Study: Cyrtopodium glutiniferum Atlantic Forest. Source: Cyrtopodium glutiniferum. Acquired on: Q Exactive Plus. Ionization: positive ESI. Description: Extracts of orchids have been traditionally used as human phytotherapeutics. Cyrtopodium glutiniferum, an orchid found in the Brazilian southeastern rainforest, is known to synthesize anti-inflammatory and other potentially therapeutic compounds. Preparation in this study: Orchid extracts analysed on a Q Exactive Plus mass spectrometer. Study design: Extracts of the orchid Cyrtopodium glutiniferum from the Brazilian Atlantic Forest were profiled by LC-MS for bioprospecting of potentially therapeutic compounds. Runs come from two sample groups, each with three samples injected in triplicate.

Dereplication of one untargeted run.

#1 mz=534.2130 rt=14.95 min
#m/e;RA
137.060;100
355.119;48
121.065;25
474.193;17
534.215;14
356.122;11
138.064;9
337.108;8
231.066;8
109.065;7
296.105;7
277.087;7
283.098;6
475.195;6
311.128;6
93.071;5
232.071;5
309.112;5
C30H32NO8+; most likely C30H31NO8 as [M+H]+. No structure assigned.
Peak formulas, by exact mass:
m/z 534.215 precursor
m/z 474.193 C28H28NO6+ loss of C2H4O2
m/z 355.119 C20H19O6+
m/z 311.128 C19H19O4+
m/z 283.098 C17H15O4+
m/z 277.087 C18H13O3+
m/z 231.066 C13H11O4+
m/z 137.060 C8H9O2+
m/z 121.065 C8H9O+
m/z 109.065 C7H9O+
m/z 93.071 C7H9+

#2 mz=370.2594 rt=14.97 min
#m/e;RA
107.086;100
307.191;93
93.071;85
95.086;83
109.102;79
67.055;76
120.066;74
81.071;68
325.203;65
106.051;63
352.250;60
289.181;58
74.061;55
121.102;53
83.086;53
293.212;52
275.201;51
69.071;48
The ion is C20H36NO5+.
Peak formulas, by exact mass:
m/z 352.250 C20H34NO4+ loss of H2O
m/z 325.203 C18H29O5+ loss of C2H7N
m/z 293.212 C18H29O3+ loss of C2H7NO2
m/z 289.181 C18H25O3+ loss of C2H11NO2
m/z 275.201 C18H27O2+ loss of C2H9NO3
m/z 121.102 C9H13+
m/z 120.066 C4H10NO3+
m/z 109.102 C8H13+
m/z 107.086 C8H11+
m/z 106.051 C3H8NO3+
m/z 95.086 C7H11+
m/z 93.071 C7H9+
m/z 83.086 C6H11+
m/z 81.071 C6H9+
m/z 74.061 C3H8NO+
m/z 69.071 C5H9+
m/z 67.055 C5H7+

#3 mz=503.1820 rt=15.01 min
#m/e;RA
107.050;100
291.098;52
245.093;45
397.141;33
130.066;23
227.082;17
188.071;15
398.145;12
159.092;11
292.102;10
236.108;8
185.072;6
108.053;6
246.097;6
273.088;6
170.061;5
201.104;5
C28H27N2O7+; most likely C28H26N2O7 as [M+H]+. No structure assigned.
Peak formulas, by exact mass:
m/z 397.141 C21H21N2O6+
m/z 291.098 C14H15N2O5+
m/z 273.088 C14H13N2O4+
m/z 245.093 C13H13N2O3+
m/z 236.108 C16H14NO+
m/z 227.082 C13H11N2O2+
m/z 201.104 C12H13N2O+
m/z 188.071 C11H10NO2+
m/z 185.072 C11H9N2O+
m/z 170.061 C11H8NO+
m/z 159.092 C10H11N2+
m/z 130.066 C9H8N+
m/z 107.050 C7H7O+

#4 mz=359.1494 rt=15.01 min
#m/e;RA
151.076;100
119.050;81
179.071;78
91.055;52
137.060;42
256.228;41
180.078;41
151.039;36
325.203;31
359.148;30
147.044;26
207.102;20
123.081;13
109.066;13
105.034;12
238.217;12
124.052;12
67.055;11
The ion is C20H23O6+.
Peak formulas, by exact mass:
m/z 359.148 precursor
m/z 207.102 C12H15O3+
m/z 179.071 C10H11O3+
m/z 151.076 C9H11O2+
m/z 151.039 C8H7O3+
m/z 147.044 C9H7O2+
m/z 137.060 C8H9O2+
m/z 124.052 C7H8O2+•
m/z 123.081 C8H11O+
m/z 119.050 C8H7O+
m/z 109.066 C7H9O+
m/z 105.034 C7H5O+
m/z 91.055 C7H7+
m/z 67.055 C5H7+

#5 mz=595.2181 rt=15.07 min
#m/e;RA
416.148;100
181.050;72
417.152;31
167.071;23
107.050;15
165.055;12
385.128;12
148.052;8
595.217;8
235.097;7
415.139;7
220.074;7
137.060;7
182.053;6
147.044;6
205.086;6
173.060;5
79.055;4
The ion is C32H35O11+. This ion alone may not settle the call.
Peak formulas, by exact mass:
m/z 595.217 precursor
m/z 416.148 C22H24O8+•
m/z 181.050 C9H9O4+
m/z 173.060 C11H9O2+
m/z 167.071 C9H11O3+
m/z 165.055 C9H9O3+
m/z 147.044 C9H7O2+
m/z 137.060 C8H9O2+
m/z 107.050 C7H7O+
m/z 79.055 C6H7+

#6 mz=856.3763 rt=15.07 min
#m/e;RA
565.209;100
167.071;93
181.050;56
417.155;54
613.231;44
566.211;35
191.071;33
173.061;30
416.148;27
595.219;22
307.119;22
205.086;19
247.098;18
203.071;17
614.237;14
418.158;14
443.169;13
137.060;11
The ion is C44H58NO16+.
Peak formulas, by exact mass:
m/z 614.237 C32H38O12+•
m/z 613.231 C32H37O12+
m/z 595.219 C32H35O11+
m/z 565.209 C31H33O10+
m/z 443.169 C34H21N+•
m/z 417.155 C22H25O8+
m/z 416.148 C22H24O8+•
m/z 307.119 C16H19O6+
m/z 247.098 C14H15O4+
m/z 205.086 C12H13O3+
m/z 203.071 C12H11O3+
m/z 191.071 C11H11O3+
m/z 181.050 C9H9O4+
m/z 173.061 C11H9O2+
m/z 167.071 C9H11O3+
m/z 137.060 C8H9O2+

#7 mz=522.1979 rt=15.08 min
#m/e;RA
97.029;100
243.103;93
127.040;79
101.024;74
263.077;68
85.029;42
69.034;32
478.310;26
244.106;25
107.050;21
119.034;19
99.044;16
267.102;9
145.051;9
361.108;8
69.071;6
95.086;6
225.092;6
C25H32NO11+; most likely C25H28O11 as [M+NH4]+. No structure assigned.
Peak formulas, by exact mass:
m/z 361.108 C22H17O5+
m/z 267.102 C17H15O3+
m/z 243.103 C15H15O3+
m/z 225.092 C15H13O2+
m/z 145.051 C6H9O4+
m/z 127.040 C6H7O3+
m/z 119.034 C4H7O4+
m/z 107.050 C7H7O+
m/z 101.024 C4H5O3+
m/z 99.044 C5H7O2+
m/z 97.029 C5H5O2+
m/z 95.086 C7H11+
m/z 85.029 C4H5O2+
m/z 69.071 C5H9+
m/z 69.034 C4H5O+

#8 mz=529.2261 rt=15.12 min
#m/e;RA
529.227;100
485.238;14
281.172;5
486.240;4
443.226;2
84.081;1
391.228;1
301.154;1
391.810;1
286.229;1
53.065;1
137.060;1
C23H38NaO12+; most likely C23H38O12 as [M+Na]+. No structure assigned. This ion alone may not settle the call.
Peak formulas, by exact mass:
m/z 529.227 precursor
m/z 485.238 C22H38NaO10+ loss of CO2
m/z 137.060 C8H9O2+

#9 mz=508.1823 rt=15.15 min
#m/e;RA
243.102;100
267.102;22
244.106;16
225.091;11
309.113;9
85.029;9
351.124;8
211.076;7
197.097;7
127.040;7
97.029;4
C24H30NO11+; most likely C24H26O11 as [M+NH4]+. No structure assigned.
Peak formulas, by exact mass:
m/z 351.124 C21H19O5+
m/z 309.113 C19H17O4+
m/z 267.102 C17H15O3+
m/z 243.102 C15H15O3+
m/z 225.091 C15H13O2+
m/z 211.076 C14H11O2+
m/z 197.097 C14H13O+
m/z 127.040 C6H7O3+
m/z 97.029 C5H5O2+
m/z 85.029 C4H5O2+

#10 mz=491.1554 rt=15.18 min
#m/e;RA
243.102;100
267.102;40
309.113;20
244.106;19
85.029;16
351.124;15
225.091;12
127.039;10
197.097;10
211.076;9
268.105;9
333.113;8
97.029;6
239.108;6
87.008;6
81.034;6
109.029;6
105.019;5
C24H27O11+; most likely C24H26O11 as [M+H]+. No structure assigned.
Peak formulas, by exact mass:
m/z 351.124 C21H19O5+
m/z 309.113 C19H17O4+
m/z 267.102 C17H15O3+
m/z 243.102 C15H15O3+
m/z 239.108 C16H15O2+
m/z 225.091 C15H13O2+
m/z 211.076 C14H11O2+
m/z 197.097 C14H13O+
m/z 127.039 C6H7O3+
m/z 109.029 C6H5O2+
m/z 105.019 C3H5O4+
m/z 97.029 C5H5O2+
m/z 87.008 C3H3O3+
m/z 85.029 C4H5O2+
m/z 81.034 C5H5O+

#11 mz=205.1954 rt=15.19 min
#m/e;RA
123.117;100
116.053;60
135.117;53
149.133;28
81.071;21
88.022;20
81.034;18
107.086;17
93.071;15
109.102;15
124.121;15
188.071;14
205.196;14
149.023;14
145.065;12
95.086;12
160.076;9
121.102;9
The ion is C15H25+.
Peak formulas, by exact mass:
m/z 205.196 precursor
m/z 149.133 C11H17+ loss of C4H8
m/z 135.117 C10H15+ loss of C5H10
m/z 123.117 C9H15+ loss of C6H10
m/z 121.102 C9H13+ loss of C6H12
m/z 109.102 C8H13+ loss of C7H12
m/z 107.086 C8H11+ loss of C7H14
m/z 95.086 C7H11+
m/z 93.071 C7H9+
m/z 81.071 C6H9+

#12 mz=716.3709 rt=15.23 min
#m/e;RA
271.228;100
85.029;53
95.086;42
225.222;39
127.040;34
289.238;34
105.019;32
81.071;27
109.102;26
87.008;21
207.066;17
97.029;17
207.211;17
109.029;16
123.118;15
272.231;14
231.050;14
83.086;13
C31H58NO17+; most likely C31H54O17 as [M+NH4]+. No structure assigned.
Peak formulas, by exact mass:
m/z 271.228 C16H31O3+
m/z 225.222 C15H29O+
m/z 207.211 C15H27+
m/z 207.066 C11H11O4+
m/z 127.040 C6H7O3+
m/z 123.118 C9H15+
m/z 109.102 C8H13+
m/z 109.029 C6H5O2+
m/z 105.019 C3H5O4+
m/z 97.029 C5H5O2+
m/z 95.086 C7H11+
m/z 87.008 C3H3O3+
m/z 85.029 C4H5O2+
m/z 83.086 C6H11+
m/z 81.071 C6H9+

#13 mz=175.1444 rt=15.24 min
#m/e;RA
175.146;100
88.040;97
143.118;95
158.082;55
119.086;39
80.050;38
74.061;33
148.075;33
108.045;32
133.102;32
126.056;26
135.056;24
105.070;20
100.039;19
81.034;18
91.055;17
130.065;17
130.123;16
The ion is C8H19N2O2+.
Possible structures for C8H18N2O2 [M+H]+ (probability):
methyl N-(6-aminohexyl)carbamate, COC(=O)NCCCCCCN, p=5%
NCCCCCCNC(=O)CO (in silico), p=5%
other, p=90%
Peak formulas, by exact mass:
m/z 175.146 precursor
m/z 143.118 C7H15N2O+ loss of CH4O
m/z 130.123 C7H16NO+ loss of CH3NO
m/z 91.055 C7H7+ loss of CH12N2O2
m/z 88.040 C3H6NO2+ loss of C5H13N
m/z 81.034 C5H5O+ loss of C3H14N2O
m/z 80.050 C5H6N+ loss of C3H13NO2
m/z 74.061 C3H8NO+

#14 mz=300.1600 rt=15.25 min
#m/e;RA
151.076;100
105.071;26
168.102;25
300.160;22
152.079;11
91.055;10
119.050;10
C18H22NO3+; most likely C18H21NO3 as [M+H]+. No structure assigned. Class: Phenols.
Peak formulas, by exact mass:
m/z 300.160 precursor
m/z 168.102 C9H14NO2+
m/z 151.076 C9H11O2+
m/z 119.050 C8H7O+
m/z 105.071 C8H9+
m/z 91.055 C7H7+

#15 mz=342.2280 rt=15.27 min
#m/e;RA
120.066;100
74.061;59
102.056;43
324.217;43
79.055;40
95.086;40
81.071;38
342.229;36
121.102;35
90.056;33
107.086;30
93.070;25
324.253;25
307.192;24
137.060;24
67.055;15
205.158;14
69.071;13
The ion is C18H32NO5+. Class: Carboxylic acids and derivatives.
Peak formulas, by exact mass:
m/z 342.229 precursor
m/z 307.192 C18H27O4+ loss of H2O + NH3
m/z 137.060 C8H9O2+
m/z 121.102 C9H13+
m/z 120.066 C4H10NO3+
m/z 107.086 C8H11+
m/z 102.056 C4H8NO2+
m/z 95.086 C7H11+
m/z 93.070 C7H9+
m/z 90.056 C3H8NO2+
m/z 81.071 C6H9+
m/z 79.055 C6H7+
m/z 74.061 C3H8NO+
m/z 69.071 C5H9+
m/z 67.055 C5H7+

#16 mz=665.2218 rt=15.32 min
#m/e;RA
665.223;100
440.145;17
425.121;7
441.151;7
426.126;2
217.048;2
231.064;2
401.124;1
C33H38NaO13+; most likely C33H38O13 as [M+Na]+. No structure assigned. Class: Furanoid lignans.
Possible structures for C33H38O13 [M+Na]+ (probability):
HDPP-syringaresinol, COc1cc(C(=O)C(CO)Oc2c(OC)cc(C3OCC4C(c5cc(OC)c(O)c(OC)c5)OCC34)cc2OC)cc(OC)c1O (in silico), p=23%
other, p=77%
Peak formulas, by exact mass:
m/z 665.223 precursor
m/z 440.145 C22H25NaO8+•
m/z 401.124 C19H22NaO8+
m/z 231.064 C11H12NaO4+
m/z 217.048 C10H10NaO4+

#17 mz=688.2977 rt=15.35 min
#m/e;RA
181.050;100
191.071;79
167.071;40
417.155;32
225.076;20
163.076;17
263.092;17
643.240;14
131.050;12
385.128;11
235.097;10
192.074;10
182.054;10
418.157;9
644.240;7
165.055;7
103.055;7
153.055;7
C35H46NO13+; most likely C35H42O13 as [M+NH4]+. No structure assigned. Class: Furanoid lignans.
Peak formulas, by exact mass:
m/z 643.240 C33H39O13+ loss of C2H7N
m/z 263.092 C14H15O5+
m/z 235.097 C13H15O4+
m/z 191.071 C11H11O3+
m/z 181.050 C9H9O4+
m/z 167.071 C9H11O3+
m/z 165.055 C9H9O3+
m/z 163.076 C10H11O2+
m/z 153.055 C8H9O3+
m/z 131.050 C9H7O+
m/z 103.055 C8H7+

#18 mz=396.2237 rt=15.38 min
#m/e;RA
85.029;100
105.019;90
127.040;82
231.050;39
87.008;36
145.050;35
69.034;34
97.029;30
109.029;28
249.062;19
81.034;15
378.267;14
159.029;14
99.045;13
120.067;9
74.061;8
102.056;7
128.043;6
C17H34NO9+; most likely C17H30O9 as [M+NH4]+. No structure assigned.
Possible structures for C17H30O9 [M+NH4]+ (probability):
CCCCCCCCOC1OC(COC(=O)CC(=O)O)C(O)C(O)C1O (in silico), p=17%
other, p=83%
Peak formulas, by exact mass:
m/z 159.029 C6H7O5+
m/z 145.050 C6H9O4+
m/z 127.040 C6H7O3+
m/z 109.029 C6H5O2+
m/z 105.019 C3H5O4+
m/z 99.045 C5H7O2+
m/z 97.029 C5H5O2+
m/z 87.008 C3H3O3+
m/z 85.029 C4H5O2+
m/z 81.034 C5H5O+
m/z 69.034 C4H5O+

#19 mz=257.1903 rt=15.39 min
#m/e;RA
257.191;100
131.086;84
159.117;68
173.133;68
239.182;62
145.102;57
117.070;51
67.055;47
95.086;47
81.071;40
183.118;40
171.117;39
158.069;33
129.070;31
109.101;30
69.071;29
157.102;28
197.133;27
The ion is C18H25O+.
Peak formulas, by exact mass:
m/z 257.191 precursor
m/z 197.133 C15H17+ loss of C3H8O
m/z 183.118 C14H15+ loss of C4H10O
m/z 173.133 C13H17+ loss of C5H8O
m/z 171.117 C13H15+ loss of C5H10O
m/z 159.117 C12H15+ loss of C6H10O
m/z 157.102 C12H13+
m/z 145.102 C11H13+
m/z 131.086 C10H11+
m/z 129.070 C10H9+
m/z 117.070 C9H9+
m/z 109.101 C8H13+
m/z 95.086 C7H11+
m/z 81.071 C6H9+
m/z 69.071 C5H9+
m/z 67.055 C5H7+

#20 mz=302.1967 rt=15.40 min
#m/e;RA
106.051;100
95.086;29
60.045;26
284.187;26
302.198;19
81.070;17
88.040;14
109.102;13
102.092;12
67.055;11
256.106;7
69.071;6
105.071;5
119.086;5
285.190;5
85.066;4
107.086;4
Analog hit: 3-hydroxyundecanoyl serine | CCCCCCCCC(O)CC(=O)NC(CO)C(=O)O | [M+H]+ | delta +12.0000 | +C. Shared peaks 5, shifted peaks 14. Formula C15H27NO5, [M+H]+. The scaffold is a hypothesis.
Peak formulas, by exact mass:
m/z 302.198 precursor
m/z 284.187 C15H26NO4+ loss of H2O
m/z 119.086 C9H11+
m/z 109.102 C8H13+
m/z 107.086 C8H11+
m/z 106.051 C3H8NO3+
m/z 105.071 C8H9+
m/z 95.086 C7H11+
m/z 88.040 C3H6NO2+
m/z 85.066 C5H9O+
m/z 81.070 C6H9+
m/z 69.071 C5H9+
m/z 67.055 C5H7+
m/z 60.045 C2H6NO+

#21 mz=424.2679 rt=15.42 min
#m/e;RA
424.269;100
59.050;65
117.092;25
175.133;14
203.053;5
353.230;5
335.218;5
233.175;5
The ion is C21H39NNaO6+. This ion alone may not settle the call.
Peak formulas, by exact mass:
m/z 424.269 precursor
m/z 233.175 C12H25O4+
m/z 203.053 C6H12NaO6+
m/z 175.133 C9H19O3+
m/z 117.092 C6H13O2+
m/z 59.050 C3H7O+

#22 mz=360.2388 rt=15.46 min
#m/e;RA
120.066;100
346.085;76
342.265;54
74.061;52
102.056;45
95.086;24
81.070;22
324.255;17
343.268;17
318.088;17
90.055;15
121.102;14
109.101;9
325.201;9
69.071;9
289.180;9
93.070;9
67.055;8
C18H34NO6+; most likely C18H33NO6 as [M+H]+. No structure assigned.
Peak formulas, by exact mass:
m/z 289.180 C18H25O3+ loss of H9NO3
m/z 121.102 C9H13+
m/z 120.066 C4H10NO3+
m/z 109.101 C8H13+
m/z 102.056 C4H8NO2+
m/z 95.086 C7H11+
m/z 93.070 C7H9+
m/z 90.055 C3H8NO2+
m/z 81.070 C6H9+
m/z 74.061 C3H8NO+
m/z 69.071 C5H9+
m/z 67.055 C5H7+

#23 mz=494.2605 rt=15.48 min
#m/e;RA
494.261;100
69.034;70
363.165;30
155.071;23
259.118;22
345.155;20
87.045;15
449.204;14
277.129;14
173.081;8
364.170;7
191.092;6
C22H40NO11+; most likely C22H36O11 as [M+NH4]+. No structure assigned.
Possible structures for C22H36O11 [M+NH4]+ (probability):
CCOC(=O)CC(C)OC(=O)CC(C)OC(=O)CC(C)OC(=O)CC(C)OC(=O)CC(C)O (in silico), p=22%
other, p=78%
Peak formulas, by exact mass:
m/z 494.261 precursor
m/z 449.204 C20H33O11+ loss of C2H7N
m/z 345.155 C16H25O8+
m/z 277.129 C12H21O7+
m/z 259.118 C12H19O6+
m/z 191.092 C8H15O5+
m/z 173.081 C8H13O4+
m/z 155.071 C8H11O3+
m/z 87.045 C4H7O2+
m/z 69.034 C4H5O+

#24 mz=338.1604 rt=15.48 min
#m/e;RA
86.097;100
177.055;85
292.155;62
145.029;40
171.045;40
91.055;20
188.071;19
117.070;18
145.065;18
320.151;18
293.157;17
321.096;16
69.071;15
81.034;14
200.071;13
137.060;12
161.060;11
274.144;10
C17H24NO6+; most likely C17H23NO6 as [M+H]+. No structure assigned. Class: Carboxylic acids and derivatives.
Peak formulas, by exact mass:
m/z 320.151 C17H22NO5+ loss of H2O
m/z 292.155 C16H22NO4+ loss of CH2O2
m/z 274.144 C16H20NO3+ loss of CH2O2 + H2O
m/z 188.071 C11H10NO2+
m/z 177.055 C10H9O3+
m/z 171.045 C11H7O2+
m/z 161.060 C10H9O2+
m/z 145.065 C10H9O+
m/z 145.029 C9H5O2+
m/z 137.060 C8H9O2+
m/z 117.070 C9H9+
m/z 91.055 C7H7+
m/z 86.097 C5H12N+
m/z 81.034 C5H5O+
m/z 69.071 C5H9+

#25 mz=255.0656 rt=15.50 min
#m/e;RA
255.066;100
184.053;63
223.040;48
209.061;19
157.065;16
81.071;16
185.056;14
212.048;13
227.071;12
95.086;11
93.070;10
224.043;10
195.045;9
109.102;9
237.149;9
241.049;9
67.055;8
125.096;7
The ion is C15H11O4+.
Peak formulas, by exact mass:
m/z 255.066 precursor
m/z 227.071 C14H11O3+ loss of CO
m/z 212.048 C13H8O3+•
m/z 209.061 C14H9O2+ loss of CH2O2
m/z 195.045 C13H7O2+ loss of C2H4O2
m/z 184.053 C12H8O2+•
m/z 157.065 C11H9O+ loss of C4H2O3

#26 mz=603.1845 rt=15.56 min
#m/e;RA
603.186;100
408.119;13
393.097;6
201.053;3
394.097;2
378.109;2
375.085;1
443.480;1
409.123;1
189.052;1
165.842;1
C31H32NaO11+; most likely C31H32O11 as [M+Na]+. No structure assigned. Class: 2-arylbenzofuran flavonoids.
Possible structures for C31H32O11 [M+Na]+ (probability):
COc1cc(C(=O)C(CO)Oc2c(OC)cc(C3Oc4c(OC)cc(C=CC=O)cc4C3CO)cc2OC)ccc1O (in silico), p=16%
other, p=84%
Peak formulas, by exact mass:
m/z 603.186 precursor
m/z 408.119 C21H21NaO7+•
m/z 393.097 C20H18NaO7+
m/z 378.109 C20H19NaO6+•
m/z 375.085 C20H16NaO6+
m/z 201.053 C10H10NaO3+

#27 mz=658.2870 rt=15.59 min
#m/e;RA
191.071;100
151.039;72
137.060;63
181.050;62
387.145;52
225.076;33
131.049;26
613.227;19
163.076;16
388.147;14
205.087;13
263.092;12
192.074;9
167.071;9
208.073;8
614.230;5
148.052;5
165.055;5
C34H44NO12+; most likely C34H40O12 as [M+NH4]+. No structure assigned.
Peak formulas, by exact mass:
m/z 387.145 C21H23O7+
m/z 225.076 C11H13O5+
m/z 205.087 C12H13O3+
m/z 191.071 C11H11O3+
m/z 181.050 C9H9O4+
m/z 167.071 C9H11O3+
m/z 165.055 C9H9O3+
m/z 163.076 C10H11O2+
m/z 151.039 C8H7O3+
m/z 137.060 C8H9O2+
m/z 131.049 C9H7O+

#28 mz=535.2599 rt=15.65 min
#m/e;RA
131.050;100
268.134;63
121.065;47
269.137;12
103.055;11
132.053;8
The ion is C34H35N2O4+.
Peak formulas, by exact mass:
m/z 268.134 C17H18NO2+
m/z 131.050 C9H7O+
m/z 121.065 C8H9O+
m/z 103.055 C8H7+

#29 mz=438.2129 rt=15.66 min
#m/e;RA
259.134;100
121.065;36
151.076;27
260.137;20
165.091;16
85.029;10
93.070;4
C22H32NO8+; most likely C22H28O8 as [M+NH4]+. No structure assigned.
Possible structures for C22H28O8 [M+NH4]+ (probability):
COc1cc(CCc2cccc(OC3OC(CO)C(O)C(O)C3O)c2)cc(OC)c1 (in silico), p=6%
COc1ccc(CCc2cccc(OC3OC(CO)C(O)C(O)C3O)c2)cc1OC, p=6%
other, p=88%
Peak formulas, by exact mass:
m/z 259.134 C16H19O3+
m/z 165.091 C10H13O2+
m/z 151.076 C9H11O2+
m/z 121.065 C8H9O+
m/z 93.070 C7H9+
m/z 85.029 C4H5O2+
